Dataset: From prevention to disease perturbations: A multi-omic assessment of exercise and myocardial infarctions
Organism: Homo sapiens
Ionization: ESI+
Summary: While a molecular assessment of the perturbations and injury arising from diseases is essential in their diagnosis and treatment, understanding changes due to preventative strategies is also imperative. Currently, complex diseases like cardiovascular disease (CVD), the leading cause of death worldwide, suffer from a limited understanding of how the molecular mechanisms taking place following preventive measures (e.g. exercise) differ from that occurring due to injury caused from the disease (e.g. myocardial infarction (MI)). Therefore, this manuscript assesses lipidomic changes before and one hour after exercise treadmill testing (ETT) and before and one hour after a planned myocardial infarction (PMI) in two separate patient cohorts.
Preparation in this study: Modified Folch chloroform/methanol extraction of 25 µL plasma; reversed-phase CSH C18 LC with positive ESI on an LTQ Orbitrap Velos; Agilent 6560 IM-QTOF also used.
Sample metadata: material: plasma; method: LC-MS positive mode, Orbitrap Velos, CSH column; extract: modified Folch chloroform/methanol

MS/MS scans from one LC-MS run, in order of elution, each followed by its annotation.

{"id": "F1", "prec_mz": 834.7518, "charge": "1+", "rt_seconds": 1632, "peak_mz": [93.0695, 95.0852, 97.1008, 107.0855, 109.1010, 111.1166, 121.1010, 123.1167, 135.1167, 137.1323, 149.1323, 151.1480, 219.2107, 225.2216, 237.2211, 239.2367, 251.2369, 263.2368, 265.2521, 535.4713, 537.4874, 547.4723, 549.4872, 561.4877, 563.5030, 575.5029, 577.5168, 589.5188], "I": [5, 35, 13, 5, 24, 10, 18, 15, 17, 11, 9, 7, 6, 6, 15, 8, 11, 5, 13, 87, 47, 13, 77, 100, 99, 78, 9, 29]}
Peaks explained: 575.5029 C37H67O4+, 563.5030 C36H67O4+, 561.4877 C36H65O4+, 549.4872 C35H65O4+, 537.4874 C34H65O4+, 535.4713 C34H63O4+. [M+NH4]+ of TG 49:2, C52H96O6 (rule-based lipid annotation).

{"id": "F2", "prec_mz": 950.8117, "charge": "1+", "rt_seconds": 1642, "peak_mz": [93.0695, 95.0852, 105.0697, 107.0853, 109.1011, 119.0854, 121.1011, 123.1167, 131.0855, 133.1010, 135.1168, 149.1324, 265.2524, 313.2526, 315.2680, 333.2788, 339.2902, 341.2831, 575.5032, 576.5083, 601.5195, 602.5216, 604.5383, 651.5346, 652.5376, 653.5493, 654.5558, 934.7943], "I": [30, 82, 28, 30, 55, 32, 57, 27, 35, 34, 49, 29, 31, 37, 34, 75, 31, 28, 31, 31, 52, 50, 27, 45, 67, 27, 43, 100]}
[M+NH4]+ of TG 58:7, C61H104O6 (rule-based lipid annotation).

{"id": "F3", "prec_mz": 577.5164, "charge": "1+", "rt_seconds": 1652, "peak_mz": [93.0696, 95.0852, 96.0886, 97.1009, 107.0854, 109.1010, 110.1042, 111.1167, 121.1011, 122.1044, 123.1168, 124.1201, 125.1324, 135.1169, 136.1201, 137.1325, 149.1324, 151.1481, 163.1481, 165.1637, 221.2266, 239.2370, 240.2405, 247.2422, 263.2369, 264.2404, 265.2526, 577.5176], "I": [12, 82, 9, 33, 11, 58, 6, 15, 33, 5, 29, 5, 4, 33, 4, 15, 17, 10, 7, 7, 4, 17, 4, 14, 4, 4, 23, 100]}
Fragment formulas: 135.1169 C10H15+, 121.1011 C9H13+, 109.1010 C8H13+, 95.0852 C7H11+. Composition C37H69O4+; not identified further. Likely class: Glycerolipids. (p = 1.00)

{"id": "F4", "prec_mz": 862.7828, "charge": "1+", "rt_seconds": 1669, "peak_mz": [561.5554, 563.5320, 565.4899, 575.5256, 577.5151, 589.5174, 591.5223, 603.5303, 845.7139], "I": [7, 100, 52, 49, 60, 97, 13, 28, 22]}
Assigned ions: 589.5174 C38H69O4+, 575.5256 C34H71O6+. Level 3: TG 51:2 | C54H100O6 | [M+NH4]+.

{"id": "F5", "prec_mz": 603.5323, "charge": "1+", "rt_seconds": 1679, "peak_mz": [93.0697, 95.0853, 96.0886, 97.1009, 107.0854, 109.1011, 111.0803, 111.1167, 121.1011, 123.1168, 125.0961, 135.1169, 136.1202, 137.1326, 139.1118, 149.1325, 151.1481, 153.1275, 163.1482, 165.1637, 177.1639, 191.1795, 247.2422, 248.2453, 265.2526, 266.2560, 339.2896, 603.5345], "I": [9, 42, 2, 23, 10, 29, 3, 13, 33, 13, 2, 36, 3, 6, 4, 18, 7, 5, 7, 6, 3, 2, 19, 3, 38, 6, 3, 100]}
Main product ions: 265.2526 C18H33O+, 95.0853 C7H11+. Composition C39H71O4+; not identified further. (p = 1.00)

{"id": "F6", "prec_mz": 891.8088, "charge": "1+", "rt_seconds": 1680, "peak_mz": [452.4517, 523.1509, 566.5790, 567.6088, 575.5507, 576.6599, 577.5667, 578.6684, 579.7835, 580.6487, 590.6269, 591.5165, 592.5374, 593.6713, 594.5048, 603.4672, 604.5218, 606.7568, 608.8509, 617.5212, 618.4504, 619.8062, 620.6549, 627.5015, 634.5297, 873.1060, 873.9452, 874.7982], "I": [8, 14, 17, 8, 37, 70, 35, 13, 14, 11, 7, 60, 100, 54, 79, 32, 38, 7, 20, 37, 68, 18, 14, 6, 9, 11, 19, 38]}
Unknown.

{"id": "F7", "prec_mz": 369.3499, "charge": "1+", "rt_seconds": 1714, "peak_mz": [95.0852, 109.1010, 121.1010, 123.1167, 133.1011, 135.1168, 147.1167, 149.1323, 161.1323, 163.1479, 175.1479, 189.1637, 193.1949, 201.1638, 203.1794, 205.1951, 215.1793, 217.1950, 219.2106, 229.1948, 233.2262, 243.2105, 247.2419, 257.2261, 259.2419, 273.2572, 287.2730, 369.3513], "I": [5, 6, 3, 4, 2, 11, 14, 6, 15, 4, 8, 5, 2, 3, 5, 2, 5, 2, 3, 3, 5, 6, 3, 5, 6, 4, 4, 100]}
Composition C27H45+; not identified further. Likely class: Steroids and steroid derivatives. (p = 1.00)

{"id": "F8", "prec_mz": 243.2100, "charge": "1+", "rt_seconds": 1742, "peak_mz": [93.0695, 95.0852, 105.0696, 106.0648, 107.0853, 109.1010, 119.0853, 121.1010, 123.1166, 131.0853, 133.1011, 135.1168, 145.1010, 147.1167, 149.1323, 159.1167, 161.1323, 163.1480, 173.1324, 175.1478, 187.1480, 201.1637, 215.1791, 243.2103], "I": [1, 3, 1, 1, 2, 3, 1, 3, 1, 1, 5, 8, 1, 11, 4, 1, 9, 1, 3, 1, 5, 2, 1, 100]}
Assigned ions: 161.1323 C12H17+, 147.1167 C11H15+, 135.1168 C10H15+. Composition C18H27+; not identified further. (p = 1.00)

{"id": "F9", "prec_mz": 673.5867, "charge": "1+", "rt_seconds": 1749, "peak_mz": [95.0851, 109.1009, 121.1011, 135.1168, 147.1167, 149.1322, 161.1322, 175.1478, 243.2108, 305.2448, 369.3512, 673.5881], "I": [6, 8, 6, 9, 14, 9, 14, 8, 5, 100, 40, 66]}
Fragments: 369.3512 C27H45+, 305.2448 C18H34NaO2+, 161.1322 C12H17+, 147.1167 C11H15+. Likely formula C45H78O2 ([M+Na]+, ion C45H78NaO2+). Likely class: Steroids and steroid derivatives. (p = 0.97)

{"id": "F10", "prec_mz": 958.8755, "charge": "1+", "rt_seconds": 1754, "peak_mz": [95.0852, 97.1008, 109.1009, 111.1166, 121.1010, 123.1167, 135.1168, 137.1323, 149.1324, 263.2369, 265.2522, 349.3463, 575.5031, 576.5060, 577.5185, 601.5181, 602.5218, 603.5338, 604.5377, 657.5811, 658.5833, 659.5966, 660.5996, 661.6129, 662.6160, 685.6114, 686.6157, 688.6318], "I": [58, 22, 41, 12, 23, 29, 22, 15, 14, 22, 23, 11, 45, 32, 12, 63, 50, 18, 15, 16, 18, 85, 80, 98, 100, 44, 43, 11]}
Main product ions: 661.6129 C43H81O4+, 659.5966 C43H79O4+, 601.5181 C39H69O4+. triacylglycerol; TG 58:3; C61H112O6; [M+NH4]+.

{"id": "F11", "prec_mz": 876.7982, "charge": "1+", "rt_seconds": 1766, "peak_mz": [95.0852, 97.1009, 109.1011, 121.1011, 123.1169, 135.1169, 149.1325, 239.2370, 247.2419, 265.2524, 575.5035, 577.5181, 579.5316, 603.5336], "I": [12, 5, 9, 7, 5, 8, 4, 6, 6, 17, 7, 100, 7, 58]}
Assigned ions: 603.5336 C39H71O4+, 577.5181 C37H69O4+, 265.2524 C18H33O+, 135.1169 C10H15+, 109.1011 C8H13+, 95.0852 C7H11+. [M+NH4]+ of TG 52:2, C55H102O6 (rule-based lipid annotation).

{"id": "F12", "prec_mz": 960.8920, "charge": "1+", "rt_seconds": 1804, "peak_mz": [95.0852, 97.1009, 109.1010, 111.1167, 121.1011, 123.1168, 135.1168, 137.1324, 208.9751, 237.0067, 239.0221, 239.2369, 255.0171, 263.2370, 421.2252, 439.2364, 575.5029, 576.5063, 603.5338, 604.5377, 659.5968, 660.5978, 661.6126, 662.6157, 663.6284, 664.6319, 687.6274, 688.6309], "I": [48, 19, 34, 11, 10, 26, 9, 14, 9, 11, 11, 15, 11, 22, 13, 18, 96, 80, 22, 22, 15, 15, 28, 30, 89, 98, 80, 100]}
triacylglycerol; TG 58:2; C61H114O6; [M+NH4]+. Sum composition; the individual chains are not resolved.
